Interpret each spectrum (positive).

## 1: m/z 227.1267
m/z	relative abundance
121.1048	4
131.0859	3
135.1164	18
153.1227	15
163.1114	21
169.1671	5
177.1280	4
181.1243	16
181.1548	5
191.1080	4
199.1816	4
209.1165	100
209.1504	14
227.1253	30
Ion C12H19O4+, likely [M+H]+ of C12H18O4; structure open. Confidence 0.94. It comes off at 15.7 min.
Possible structures for C12H18O4 [M+H]+ (probability): CC1(CC(=O)O)CCC2C1C(=O)OC2(C)C, p=0.07 | 2-butylidene-3-ethylidenehexanedioic acid, CC=C(CCC(=O)O)C(=CCCC)C(=O)O, p=0.06 | none of these, p=0.87
Fragment ions: 135.1164 = C10H15+ loss of C2H4O4 | 163.1114 = C11H15O+ loss of CH2O2 + H2O | 209.1165 = C12H17O3+ loss of H2O | 227.1253 = precursor

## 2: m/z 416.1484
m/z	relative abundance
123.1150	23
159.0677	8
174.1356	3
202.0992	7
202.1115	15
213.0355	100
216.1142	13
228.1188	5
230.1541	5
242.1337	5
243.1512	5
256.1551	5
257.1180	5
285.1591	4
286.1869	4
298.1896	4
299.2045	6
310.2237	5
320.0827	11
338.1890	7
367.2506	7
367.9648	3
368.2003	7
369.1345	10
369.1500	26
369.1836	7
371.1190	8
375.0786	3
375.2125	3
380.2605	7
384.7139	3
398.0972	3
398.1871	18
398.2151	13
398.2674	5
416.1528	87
No confident match or formula. It comes off at 15.8 min.

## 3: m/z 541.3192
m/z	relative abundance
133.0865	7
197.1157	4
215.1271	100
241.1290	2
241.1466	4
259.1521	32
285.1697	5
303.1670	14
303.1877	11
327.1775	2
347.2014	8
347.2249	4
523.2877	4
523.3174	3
Ion C25H49O12+, likely [M+H]+ of C25H48O12; structure open. Confidence 0.90. It comes off at 15.8 min.
Possible structures for C25H48O12 [M+H]+ (probability): O=C(O)CCCCCCCC(=O)OCCOCCOCCOCCOCCOCCOCCOCCO (in silico), p=0.19 | none of these, p=0.81
Fragment ions: 133.0865 = C6H13O3+ | 197.1157 = C11H17O3+ | 215.1271 = C11H19O4+ | 259.1521 = C13H23O5+ | 285.1697 = C15H25O5+

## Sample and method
Acquired on: TripleTOF 5600
Study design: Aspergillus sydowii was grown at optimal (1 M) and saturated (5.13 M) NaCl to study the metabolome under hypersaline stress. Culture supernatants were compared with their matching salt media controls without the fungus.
Preparation in this study: Cell-free supernatant lyophilized, extracted with cold acetone, resuspended in water:acetonitrile 95:5. Phenyl-Hexyl nanoLC, TripleTOF 5600+ ESI positive, data-dependent acquisition.
Method: TripleTOF 5600+ positive, Phenyl-Hexyl nanoLC
Run type: pooled QC
Project: Untargeted Metabolomics of cell-free extracts from Aspergillus sydowii grown under low- and high-salt conditions
MassIVE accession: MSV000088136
